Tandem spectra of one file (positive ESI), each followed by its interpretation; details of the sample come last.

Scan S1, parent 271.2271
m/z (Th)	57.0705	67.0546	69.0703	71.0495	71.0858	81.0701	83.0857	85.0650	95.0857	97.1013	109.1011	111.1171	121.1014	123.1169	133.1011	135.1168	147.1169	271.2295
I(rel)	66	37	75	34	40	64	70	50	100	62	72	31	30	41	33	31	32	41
ann	C4H9+	C5H7+	C5H9+	C4H7O+	C5H11+	C6H9+	C6H11+	C5H9O+	C7H11+	C7H13+	C8H13+	C8H15+	C9H13+	C9H15+	C10H13+	C10H15+	C11H15+	C16H31O3+ (precursor)
Annotation: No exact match. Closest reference: FA 18:2;O ([M+H]+ 297.2424), shifted by -26.0157 (-C2H2). Ion C16H31O3+, neutral C16H30O3. Suggests C2H2 fewer. Treat the relationship as a lead only. tR 5.2 min.

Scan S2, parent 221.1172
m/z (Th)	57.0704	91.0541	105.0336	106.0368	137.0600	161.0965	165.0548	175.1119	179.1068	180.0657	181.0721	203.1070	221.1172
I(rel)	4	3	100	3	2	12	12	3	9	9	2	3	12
ann	C4H9+	-	C7H5O+	-	-	C11H13O+	C9H9O3+	-	C11H15O2+	-	-	-	C13H17O3+ (precursor)
Annotation: Composition C13H17O3+; not identified further. tR 5.2 min.

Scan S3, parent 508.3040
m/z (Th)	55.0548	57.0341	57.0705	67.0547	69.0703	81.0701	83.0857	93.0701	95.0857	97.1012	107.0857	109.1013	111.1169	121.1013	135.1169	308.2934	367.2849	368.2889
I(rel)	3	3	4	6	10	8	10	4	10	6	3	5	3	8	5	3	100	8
ann	-	-	-	C5H7+	C5H9+	C6H9+	C6H11+	-	C7H11+	C7H13+	-	C8H13+	-	C9H13+	C10H15+	-	C22H39O4+	-
Annotation: Composition C24H47NO8P+; not identified further. tR 5.3 min.

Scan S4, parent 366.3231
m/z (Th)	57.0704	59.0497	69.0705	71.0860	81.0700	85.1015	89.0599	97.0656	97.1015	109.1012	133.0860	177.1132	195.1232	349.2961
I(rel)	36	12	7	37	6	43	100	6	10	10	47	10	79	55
ann	C4H9+	C3H7O+	C5H9+	C5H11+	C6H9+	C6H13+	-	C6H9O+	C7H13+	C8H13+	-	-	C8H19O5+	C19H41O5+
Annotation: C19H44NO5+; most likely C19H40O5 as [M+NH4]+. No structure assigned. tR 5.3 min.
Possible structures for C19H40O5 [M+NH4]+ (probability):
- 2-[2-[2-(2-undecoxyethoxy)ethoxy]ethoxy]ethanol, CCCCCCCCCCCOCCOCCOCCOCCO, p=50%
- 2-[2-[2-[2-(9-methyldecoxy)ethoxy]ethoxy]ethoxy]ethanol, CC(C)CCCCCCCCOCCOCCOCCOCCO, p=4%
- other, p=46%

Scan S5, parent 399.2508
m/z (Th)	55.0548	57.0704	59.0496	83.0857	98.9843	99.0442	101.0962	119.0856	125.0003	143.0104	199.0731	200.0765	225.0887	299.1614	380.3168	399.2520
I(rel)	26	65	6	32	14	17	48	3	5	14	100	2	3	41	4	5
ann	C4H7+	C4H9+	C3H7O+	C6H11+	H4O4P+	C5H7O2+	C6H13O+	-	C2H6O4P+	C2H8O5P+	C6H16O5P+	-	-	C12H28O6P+	-	C18H40O7P+ (precursor)
Annotation: Tri(butoxyethyl)phosphate, CCCCOCCOP(=O)(OCCOCCCC)OCCOCCCC; C18H39O7P, [M+H]+. No standard was run. tR 5.3 min.
Possible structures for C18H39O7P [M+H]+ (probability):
- Tri(butoxyethyl)phosphate, CCCCOCCOP(=O)(OCCOCCCC)OCCOCCCC, p=97%
- other, p=3%

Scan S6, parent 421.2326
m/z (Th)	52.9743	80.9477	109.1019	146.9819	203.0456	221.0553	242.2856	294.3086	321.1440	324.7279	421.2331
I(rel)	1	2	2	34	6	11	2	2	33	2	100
ann	-	-	C8H13+	C2H5NaO4P+	C6H13NaO4P+	C6H15NaO5P+	-	-	C12H27NaO6P+	-	C18H39NaO7P+ (precursor)
Annotation: C18H39NaO7P+; most likely C18H39O7P as [M+Na]+. No structure assigned. Class: Organic phosphoric acids and derivatives. tR 5.3 min.
Possible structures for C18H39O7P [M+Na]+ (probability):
- Tri(butoxyethyl)phosphate, CCCCOCCOP(=O)(OCCOCCCC)OCCOCCCC, p=17%
- other, p=83%

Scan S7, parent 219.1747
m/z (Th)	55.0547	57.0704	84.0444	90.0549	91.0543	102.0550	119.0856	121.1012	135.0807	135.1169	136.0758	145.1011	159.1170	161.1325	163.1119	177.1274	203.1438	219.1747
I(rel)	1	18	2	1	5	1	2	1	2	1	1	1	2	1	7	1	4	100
ann	-	C4H9+	-	-	C7H7+	-	C9H11+	-	C9H11O+	C10H15+	-	-	C12H15+	C12H17+	C11H15O+	-	C14H19O+	C15H23O+ (precursor)
Annotation: Composition C15H23O+; not identified further. tR 5.3 min.

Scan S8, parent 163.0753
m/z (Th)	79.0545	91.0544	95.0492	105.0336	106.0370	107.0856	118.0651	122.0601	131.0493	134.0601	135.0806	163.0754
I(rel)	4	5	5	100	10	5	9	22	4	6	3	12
ann	C6H7+	C7H7+	C6H7O+	C7H5O+	-	C8H11+	-	-	-	-	-	C10H11O2+ (precursor)
Annotation: C10H11O2+; most likely C10H10O2 as [M+H]+. No structure assigned. tR 5.3 min.
Possible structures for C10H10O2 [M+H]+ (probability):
- Allyl benzoate, C=CCOC(=O)c1ccccc1, p=34%
- Benzoylacetone, CC(=O)CC(=O)c1ccccc1, p=20%
- cyclopropyl benzoate, O=C(OC1CC1)c1ccccc1, p=15%
- other, p=31%

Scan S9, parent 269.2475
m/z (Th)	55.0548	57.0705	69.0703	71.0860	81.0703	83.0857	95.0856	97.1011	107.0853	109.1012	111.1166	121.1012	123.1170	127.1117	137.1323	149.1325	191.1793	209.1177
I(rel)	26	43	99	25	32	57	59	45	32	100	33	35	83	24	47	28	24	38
ann	C4H7+	C4H9+	C5H9+	C5H11+	C6H9+	C6H11+	C7H11+	C7H13+	C8H11+	C8H13+	C8H15+	C9H13+	C9H15+	C8H15O+	C10H17+	-	C14H23+	-
Annotation: C17H33O2+; most likely C17H32O2 as [M+H]+. No structure assigned. tR 5.3 min.
Possible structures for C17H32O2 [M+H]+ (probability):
- CC(O)CC1C(C)(O)CCC2C(C)(C)CCCC21C, p=16%
- other, p=84%

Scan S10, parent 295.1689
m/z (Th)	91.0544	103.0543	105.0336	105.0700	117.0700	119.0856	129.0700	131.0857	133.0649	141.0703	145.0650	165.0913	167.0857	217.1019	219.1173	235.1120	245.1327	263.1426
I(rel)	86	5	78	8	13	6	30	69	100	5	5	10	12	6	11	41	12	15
ann	C7H7+	C8H7+	C7H5O+	C8H9+	C9H9+	C9H11+	C10H9+	C10H11+	C9H9O+	C11H9+	C10H9O+	C10H13O2+	C13H11+	C17H13+	C17H15+	C17H15O+	C19H17+	C19H19O+
Annotation: C20H23O2+; most likely C20H22O2 as [M+H]+. No structure assigned. tR 5.3 min.

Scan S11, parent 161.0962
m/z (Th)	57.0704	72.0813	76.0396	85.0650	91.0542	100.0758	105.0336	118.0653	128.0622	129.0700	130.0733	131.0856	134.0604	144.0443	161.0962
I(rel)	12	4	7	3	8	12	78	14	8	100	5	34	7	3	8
ann	C4H9+	-	-	-	C7H7+	-	C7H5O+	-	-	C10H9+	-	C10H11+	-	-	C11H13O+ (precursor)
Annotation: Composition C11H13O+; not identified further. tR 5.4 min.

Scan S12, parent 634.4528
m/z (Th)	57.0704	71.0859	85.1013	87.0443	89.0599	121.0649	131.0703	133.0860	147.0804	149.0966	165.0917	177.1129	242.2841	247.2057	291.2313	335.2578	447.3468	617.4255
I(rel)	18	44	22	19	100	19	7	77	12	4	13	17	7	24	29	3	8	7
ann	C4H9+	C5H11+	C6H13+	C4H7O2+	C4H9O2+	C8H9O+	C6H11O3+	C6H13O3+	C10H11O+	C10H13O+	C10H13O2+	C8H17O4+	-	C17H27O+	C19H31O2+	C21H35O3+	-	C33H61O10+
Annotation: C33H60O10, seen as [M+NH4]+. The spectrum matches Nonoxynol-9, CCCCCCCCCc1ccc(OCCOCCOCCOCCOCCOCCOCCOCCOCCO)cc1 (MSI level 2). tR 5.4 min.

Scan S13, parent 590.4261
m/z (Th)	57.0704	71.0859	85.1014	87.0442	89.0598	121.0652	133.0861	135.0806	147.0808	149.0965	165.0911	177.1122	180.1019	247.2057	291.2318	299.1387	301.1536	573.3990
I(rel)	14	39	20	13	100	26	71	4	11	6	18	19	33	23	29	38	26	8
ann	C4H9+	C5H11+	C6H13+	C4H7O2+	-	C8H9O+	-	C9H11O+	C10H11O+	C10H13O+	C10H13O2+	-	C10H14NO2+	C17H27O+	C19H31O2+	-	C14H23NO6+•	C31H57O9+
Annotation: Composition C31H60NO9+; not identified further. tR 5.4 min.

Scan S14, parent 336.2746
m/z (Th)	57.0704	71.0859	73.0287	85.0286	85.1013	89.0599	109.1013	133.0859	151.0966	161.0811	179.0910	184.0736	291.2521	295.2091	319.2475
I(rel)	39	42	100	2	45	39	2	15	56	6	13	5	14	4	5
ann	C4H9+	C5H11+	C3H5O2+	-	C6H13+	-	-	-	C6H15O4+	C7H13O4+	C7H15O5+	-	C16H35O4+	-	C17H35O5+
Annotation: C17H38NO5+; most likely C17H34O5 as [M+NH4]+. No structure assigned. tR 5.4 min.
Possible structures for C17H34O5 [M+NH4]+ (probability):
- CCCCCCCCCCOCCOCCOCCOC=O (in silico), p=19%
- other, p=81%

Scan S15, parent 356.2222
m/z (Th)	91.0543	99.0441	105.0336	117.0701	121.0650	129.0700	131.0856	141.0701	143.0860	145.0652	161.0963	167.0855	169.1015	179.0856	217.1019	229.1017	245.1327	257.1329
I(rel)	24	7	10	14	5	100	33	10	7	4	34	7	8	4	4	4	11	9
ann	C7H7+	C5H7O2+	C7H5O+	C9H9+	C8H9O+	C10H9+	C10H11+	C11H9+	C11H11+	C10H9O+	C11H13O+	C13H11+	C13H13+	C14H11+	-	-	C19H17+	C20H17+
Annotation: C22H30NO3+; most likely C22H26O3 as [M+NH4]+. No structure assigned. tR 5.4 min.

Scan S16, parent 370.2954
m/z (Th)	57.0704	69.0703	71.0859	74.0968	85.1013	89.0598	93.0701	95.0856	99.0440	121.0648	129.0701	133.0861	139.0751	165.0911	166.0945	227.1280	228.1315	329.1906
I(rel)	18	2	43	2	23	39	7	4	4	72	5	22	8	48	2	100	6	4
ann	C4H9+	-	C5H11+	-	C6H13+	-	C7H9+	C7H11+	-	C8H9O+	C10H9+	-	C8H11O2+	C10H13O2+	-	C12H19O4+	-	-
Annotation: C21H40NO4+; most likely C21H36O4 as [M+NH4]+. No structure assigned. tR 5.4 min.
Possible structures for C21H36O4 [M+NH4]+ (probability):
- CCCCCCC(C)(C)c1ccc(OCCOCCOCCO)cc1, p=29%
- other, p=71%

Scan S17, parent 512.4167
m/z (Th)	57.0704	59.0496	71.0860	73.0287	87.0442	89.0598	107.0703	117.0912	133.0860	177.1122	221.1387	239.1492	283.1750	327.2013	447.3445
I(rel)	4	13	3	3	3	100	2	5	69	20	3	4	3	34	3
ann	-	C3H7O+	-	-	-	C4H9O2+	-	C6H13O2+	C6H13O3+	C8H17O4+	-	C10H23O6+	-	C14H31O8+	-
Annotation: C26H58NO8+; most likely C26H54O8 as [M+NH4]+. No structure assigned. Class: Organooxygen compounds. tR 5.4 min.
Possible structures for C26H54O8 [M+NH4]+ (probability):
- Dodecylheptaglycol, CCCCCCCCCCCCOCCOCCOCCOCCOCCOCCOCCO, p=30%
- CCCCCCCCCCC(C)OCCOCCOCCOCCOCCOCCOCCO (in silico), p=5%
- other, p=65%

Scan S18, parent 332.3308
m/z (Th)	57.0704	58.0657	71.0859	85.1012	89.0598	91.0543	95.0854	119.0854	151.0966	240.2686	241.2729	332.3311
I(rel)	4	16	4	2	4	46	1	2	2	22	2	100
ann	C4H9+	C3H8N+	C5H11+	C6H13+	-	C7H7+	-	-	-	C16H34N+	-	C23H42N+ (precursor)
Annotation: [M]+ of C23H42N: Benzyl-dimethyl-tetradecylammonium, CCCCCCCCCCCCCC[N+](C)(C)Cc1ccccc1, or an isomer much like it. tR 5.5 min.
Possible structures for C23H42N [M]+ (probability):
- Benzyl-dimethyl-tetradecylammonium, CCCCCCCCCCCCCC[N+](C)(C)Cc1ccccc1, p=96%
- other, p=4%

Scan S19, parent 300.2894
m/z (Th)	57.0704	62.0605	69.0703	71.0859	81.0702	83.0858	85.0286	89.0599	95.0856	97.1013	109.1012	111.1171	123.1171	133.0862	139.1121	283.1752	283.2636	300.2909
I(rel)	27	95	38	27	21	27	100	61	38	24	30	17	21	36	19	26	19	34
ann	C4H9+	C2H8NO+	C5H9+	C5H11+	C6H9+	C6H11+	C4H5O2+	-	C7H11+	C7H13+	C8H13+	C8H15+	C9H15+	-	C9H15O+	-	C18H35O2+	C18H38NO2+ (precursor)
Annotation: Level 3: NAE 16:0 | C18H37NO2 | [M+H]+. tR 5.5 min.

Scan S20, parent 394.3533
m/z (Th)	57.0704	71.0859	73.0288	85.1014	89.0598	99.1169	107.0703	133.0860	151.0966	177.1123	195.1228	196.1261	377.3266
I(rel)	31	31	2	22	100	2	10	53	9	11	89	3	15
ann	C4H9+	C5H11+	-	C6H13+	-	-	C4H11O3+	-	C6H15O4+	-	C8H19O5+	-	C21H45O5+
Annotation: C21H48NO5+; most likely C21H44O5 as [M+NH4]+. No structure assigned. tR 5.6 min.
Possible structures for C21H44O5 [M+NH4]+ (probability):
- 2-[2-[2-(2-tridecoxyethoxy)ethoxy]ethoxy]ethanol, CCCCCCCCCCCCCOCCOCCOCCOCCO, p=30%
- 2-[2-[2-[2-(11-methyldodecoxy)ethoxy]ethoxy]ethoxy]ethanol, CC(C)CCCCCCCCCCOCCOCCOCCOCCO, p=5%
- other, p=65%

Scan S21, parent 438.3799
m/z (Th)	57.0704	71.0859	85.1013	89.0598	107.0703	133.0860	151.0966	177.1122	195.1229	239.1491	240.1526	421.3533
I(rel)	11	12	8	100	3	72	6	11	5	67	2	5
ann	C4H9+	C5H11+	C6H13+	-	-	-	C6H15O4+	-	C8H19O5+	C10H23O6+	-	C23H49O6+
Annotation: C23H52NO6+; most likely C23H48O6 as [M+NH4]+. No structure assigned. tR 5.6 min.
Possible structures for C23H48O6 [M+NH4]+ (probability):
- 2-[2-[2-[2-(2-tridecoxyethoxy)ethoxy]ethoxy]ethoxy]ethanol, CCCCCCCCCCCCCOCCOCCOCCOCCOCCO, p=13%
- CCCCCCCCCCCC(C)OCCOCCOCCOCCOCCO (in silico), p=8%
- CCCCCCCC(CCCCC)OCCOCCOCCOCCOCCO, p=3%
- other, p=76%

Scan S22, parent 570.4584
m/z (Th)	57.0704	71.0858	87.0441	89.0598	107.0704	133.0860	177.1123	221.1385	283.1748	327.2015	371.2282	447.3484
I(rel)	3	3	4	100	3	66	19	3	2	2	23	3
ann	-	-	C4H7O2+	C4H9O2+	-	C6H13O3+	C8H17O4+	-	-	-	C16H35O9+	-
Annotation: C29H64NO9+; most likely C29H60O9 as [M+NH4]+. No structure assigned. tR 5.6 min.
Possible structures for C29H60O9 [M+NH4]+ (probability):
- CCCCCCCCCCCC(C)OCCOCCOCCOCCOCCOCCOCCOCCO, p=26%
- CCCCCCCCCCCCCOCCOCCOCCOCCOCCOCCOCCOCCO, p=14%
- CCCCCCCCCCC(CC)OCCOCCOCCOCCOCCOCCOCCOCCO (in silico), p=4%
- CCCCCCC(CCCCCC)OCCOCCOCCOCCOCCOCCOCCOCCO (in silico), p=3%
- other, p=53%

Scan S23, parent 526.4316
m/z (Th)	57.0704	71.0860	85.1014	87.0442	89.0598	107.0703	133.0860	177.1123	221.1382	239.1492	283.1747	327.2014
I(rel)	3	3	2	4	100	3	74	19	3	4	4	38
ann	-	-	-	C4H7O2+	-	-	-	-	-	-	-	C14H31O8+
Annotation: C27H60NO8+; most likely C27H56O8 as [M+NH4]+. No structure assigned. tR 5.6 min.
Possible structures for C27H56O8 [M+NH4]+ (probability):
- CCCCCCCCCCCCCOCCOCCOCCOCCOCCOCCOCCO, p=19%
- CCCCCCCCCCCC(C)OCCOCCOCCOCCOCCOCCOCCO (in silico), p=10%
- other, p=71%

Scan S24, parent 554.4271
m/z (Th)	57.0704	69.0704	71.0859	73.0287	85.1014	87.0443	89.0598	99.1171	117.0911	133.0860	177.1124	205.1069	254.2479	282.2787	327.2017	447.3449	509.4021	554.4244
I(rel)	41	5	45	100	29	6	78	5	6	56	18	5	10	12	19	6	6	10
ann	C4H9+	C5H9+	C5H11+	C3H5O2+	C6H13+	C4H7O2+	C4H9O2+	C7H15+	C6H13O2+	C6H13O3+	C8H17O4+	C9H17O5+	C16H32NO+	C18H36NO+	C14H31O8+	-	-	C28H60NO9+ (precursor)
Annotation: C28H60NO9+; most likely C28H56O9 as [M+NH4]+. No structure assigned. tR 5.6 min.
Possible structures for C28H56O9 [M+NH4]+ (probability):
- CCCCCCCCCCCCCC(=O)OCCOCCOCCOCCOCCOCCOCCO, p=15%
- other, p=85%

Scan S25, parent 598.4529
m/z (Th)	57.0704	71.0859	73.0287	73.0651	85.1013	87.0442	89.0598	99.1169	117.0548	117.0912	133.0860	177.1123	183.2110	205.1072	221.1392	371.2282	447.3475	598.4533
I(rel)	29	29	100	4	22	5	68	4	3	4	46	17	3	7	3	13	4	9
ann	C4H9+	C5H11+	C3H5O2+	C4H9O+	C6H13+	C4H7O2+	C4H9O2+	-	-	-	C6H13O3+	C8H17O4+	-	C9H17O5+	-	C16H35O9+	-	C30H64NO10+ (precursor)
Annotation: C30H64NO10+; most likely C30H60O10 as [M+NH4]+. No structure assigned. Class: Carboxylic acids and derivatives. tR 5.6 min.
Possible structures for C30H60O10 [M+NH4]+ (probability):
- CCCCCCCCCCCCCOCCOCCOCCOCCOCCOCCOCCOCCOC=O (in silico), p=18%
- CCCCCCCCCCCCCOCCOCCOCCOCCOCCOCCOCCOCCC(=O)O, p=4%
- other, p=78%

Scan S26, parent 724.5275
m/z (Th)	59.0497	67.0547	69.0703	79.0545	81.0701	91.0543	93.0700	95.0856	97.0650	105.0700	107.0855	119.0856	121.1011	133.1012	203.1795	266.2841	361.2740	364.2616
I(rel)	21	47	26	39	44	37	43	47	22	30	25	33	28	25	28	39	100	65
ann	C3H7O+	C5H7+	C5H9+	C6H7+	C6H9+	C7H7+	C7H9+	C7H11+	C6H9O+	C8H9+	C8H11+	C9H11+	C9H13+	C10H13+	C15H23+	C18H36N+	C23H37O3+	C18H39NO4P+
Annotation: Composition C41H75NO7P+; not identified further. Class: Glycerophospholipids. tR 5.7 min.

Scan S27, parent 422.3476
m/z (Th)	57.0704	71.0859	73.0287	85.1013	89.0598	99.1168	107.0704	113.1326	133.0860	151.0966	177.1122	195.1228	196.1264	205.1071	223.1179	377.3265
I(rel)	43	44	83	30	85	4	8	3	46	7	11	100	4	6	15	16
ann	C4H9+	C5H11+	C3H5O2+	C6H13+	-	-	C4H11O3+	-	-	C6H15O4+	-	C8H19O5+	-	C9H17O5+	C9H19O6+	C21H45O5+
Annotation: C22H48NO6+; most likely C22H44O6 as [M+NH4]+. No structure assigned. tR 5.7 min.
Possible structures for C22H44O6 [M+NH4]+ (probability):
- CCCCCCCCCCCCCOCCOCCOCCOCCOC=O (in silico), p=20%
- other, p=80%

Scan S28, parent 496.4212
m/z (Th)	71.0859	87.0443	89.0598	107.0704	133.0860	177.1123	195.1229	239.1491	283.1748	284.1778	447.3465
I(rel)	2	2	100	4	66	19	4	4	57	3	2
ann	-	-	-	-	-	-	C8H19O5+	C10H23O6+	C12H27O7+	-	-
Annotation: C26H58NO7+; most likely C26H54O7 as [M+NH4]+. No structure assigned. tR 5.7 min.
Possible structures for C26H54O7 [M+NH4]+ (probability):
- 3,6,9,12,15,18-Hexaoxadotriacontan-1-ol, CCCCCCCCCCCCCCOCCOCCOCCOCCOCCOCCO, p=30%
- CCCCCCCCCCCCC(C)OCCOCCOCCOCCOCCOCCO (in silico), p=7%
- other, p=63%

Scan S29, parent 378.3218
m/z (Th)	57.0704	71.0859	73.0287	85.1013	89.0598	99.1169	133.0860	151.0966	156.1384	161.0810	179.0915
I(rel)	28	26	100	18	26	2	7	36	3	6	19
ann	C4H9+	C5H11+	C3H5O2+	C6H13+	-	-	-	C6H15O4+	-	C7H13O4+	C7H15O5+
Annotation: C20H44NO5+; most likely C20H40O5 as [M+NH4]+. No structure assigned. tR 5.7 min.
Possible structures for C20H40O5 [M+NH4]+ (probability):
- CCCCCCCCCCCCCOCCOCCOCCOC=O (in silico), p=17%
- other, p=83%

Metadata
Organism: Homo sapiens
Acquired on: Q Exactive
Extract: methanol
Clinical group: healthy
Material: urine
Method: C18 positive ESI, Q Exactive
Dataset: Amerindians UrbanizationGradient
Keywords: feces, urine, skin, urban
Accession: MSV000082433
